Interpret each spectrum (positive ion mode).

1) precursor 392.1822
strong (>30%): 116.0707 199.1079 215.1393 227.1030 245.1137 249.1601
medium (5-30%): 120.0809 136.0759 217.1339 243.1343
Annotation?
Likely formula C19H25N3O6 ([M+H]+, ion C19H26N3O6+). RT = 2.0 min.
Assigned peaks: 116.0707 = C5H10NO2+; 120.0809 = C8H10N+; 136.0759 = C8H10NO+; 199.1079 = C9H15N2O3+; 215.1393 = C10H19N2O3+; 217.1339 = C13H17N2O+; 227.1030 = C10H15N2O4+; 243.1343 = C11H19N2O4+; 245.1137 = C10H17N2O5+; 249.1601 = C14H21N2O2+

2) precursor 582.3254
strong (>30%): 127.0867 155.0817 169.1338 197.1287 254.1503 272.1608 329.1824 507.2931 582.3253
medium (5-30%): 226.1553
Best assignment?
Likely formula C26H43N7O8 ([M+H]+, ion C26H44N7O8+). RT = 2.0 min.
Assigned peaks: 127.0867 = C6H11N2O+; 155.0817 = C7H11N2O2+; 169.1338 = C9H17N2O+; 197.1287 = C10H17N2O2+; 226.1553 = C11H20N3O2+; 254.1503 = C12H20N3O3+; 272.1608 = C12H22N3O4+; 329.1824 = C14H25N4O5+; 507.2931 = C24H39N6O6+ (loss of C2H5NO2); 582.3253 = C26H44N7O8+ (precursor)

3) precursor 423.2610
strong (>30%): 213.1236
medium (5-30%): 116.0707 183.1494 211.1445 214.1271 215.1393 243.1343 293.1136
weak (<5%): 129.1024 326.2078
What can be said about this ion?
Likely formula C21H34N4O5 ([M+H]+, ion C21H35N4O5+). RT = 2.0 min.
Assigned peaks: 116.0707 = C5H10NO2+; 183.1494 = C10H19N2O+; 211.1445 = C11H19N2O2+; 213.1236 = C10H17N2O3+; 215.1393 = C10H19N2O3+; 243.1343 = C11H19N2O4+; 293.1136 = C14H17N2O5+
Chance of each structure for C21H34N4O5 [M+H]+: CCC(C)C(NC(=O)C1CCCN1)C(=O)N1CCCC1C(=O)N1CCCC1C(=O)O (in silico) (7%); CC(C)CC(NC(=O)C1CCCN1)C(=O)N1CCCC1C(=O)N1CCCC1C(=O)O (in silico) (4%); not listed (89%)

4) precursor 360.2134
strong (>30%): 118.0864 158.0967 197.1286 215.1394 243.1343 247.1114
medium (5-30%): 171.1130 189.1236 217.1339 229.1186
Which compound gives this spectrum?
Likely formula C16H29N3O6 ([M+H]+, ion C16H30N3O6+). RT = 2.0 min.
Assigned peaks: 118.0864 = C5H12NO2+; 158.0967 = C11H12N+; 171.1130 = C8H15N2O2+; 189.1236 = C8H17N2O3+; 197.1286 = C10H17N2O2+; 215.1394 = C10H19N2O3+; 217.1339 = C13H17N2O+; 229.1186 = C10H17N2O4+; 243.1343 = C11H19N2O4+

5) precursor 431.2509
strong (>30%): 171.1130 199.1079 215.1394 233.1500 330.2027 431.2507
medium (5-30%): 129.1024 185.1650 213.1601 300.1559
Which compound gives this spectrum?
Likely formula C19H34N4O7 ([M+H]+, ion C19H35N4O7+). Likely class: Polypeptides. RT = 2.0 min.
Assigned peaks: 171.1130 = C8H15N2O2+; 185.1650 = C10H21N2O+; 199.1079 = C9H15N2O3+; 213.1601 = C11H21N2O2+; 215.1394 = C10H19N2O3+; 233.1500 = C10H21N2O4+; 300.1559 = C13H22N3O5+; 330.2027 = C15H28N3O5+; 431.2507 = C19H35N4O7+ (precursor)

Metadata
Species: Pseudomonas sp. OV546
Mass spectrometer: Q Exactive
Preparation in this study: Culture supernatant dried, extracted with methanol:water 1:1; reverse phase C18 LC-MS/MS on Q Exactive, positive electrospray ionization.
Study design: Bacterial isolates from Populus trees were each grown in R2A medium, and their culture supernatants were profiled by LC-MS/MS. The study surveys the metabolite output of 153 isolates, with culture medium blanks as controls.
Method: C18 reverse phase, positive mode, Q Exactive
Strain: Pseudomonas sp. OV546
Extract: methanol-water (1:1)
Medium: R2A
Material: culture supernatant
Study: Populus trees 153 microbial isolates
Accession: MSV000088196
